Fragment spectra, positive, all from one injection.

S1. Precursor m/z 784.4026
70.0647, 20 [C4H8N+]
120.0806, 41 [C8H10N+]
217.1338, 88 [C13H17N2O+]
233.1642, 25 [C14H21N2O+]
245.1284, 71 [C14H17N2O2+]
261.1594, 17 [C15H21N2O2+]
280.1290, 25
295.1441, 11 [C18H19N2O2+]
335.2141, 4
392.1978, 16
427.1981, 4
784.4003, 100 [C42H54N7O8+ (precursor)]
-> C42H54N7O8+; most likely C42H53N7O8 as [M+H]+. No structure assigned. Eluted at 534 s.

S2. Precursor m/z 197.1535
67.0541, 13 [C5H7+]
79.0541, 16 [C6H7+]
81.0698, 58 [C6H9+]
83.0852, 7 [C6H11+]
95.0856, 100 [C7H11+]
99.0441, 43 [C5H7O2+]
109.1011, 41 [C8H13+]
119.0858, 4 [C9H11+]
123.0807, 9 [C8H11O+]
151.1480, 20 [C11H19+]
197.1537, 12 [C12H21O2+ (precursor)]
-> Composition C12H21O2+; not identified further. Eluted at 657 s.

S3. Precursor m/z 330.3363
70.0648, 5
88.0757, 17
106.0860, 13
312.3260, 8 [C20H42NO+]
330.3371, 100 [C20H44NO2+ (precursor)]
-> Composition C20H44NO2+; not identified further. Eluted at 721 s.

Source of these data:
Species: Burkholderia cenocepacia
Acquired on: impact II
Study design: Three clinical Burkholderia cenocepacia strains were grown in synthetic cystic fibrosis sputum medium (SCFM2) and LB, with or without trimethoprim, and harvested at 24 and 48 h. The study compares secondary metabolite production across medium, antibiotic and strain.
Sample metadata: extract: ethyl acetate liquid-liquid; strain: K56-2; medium: SCFM2; time: 48 h; dose: 30 uM
Dataset: Burkholderia trimethoprim SCFM2vsLB
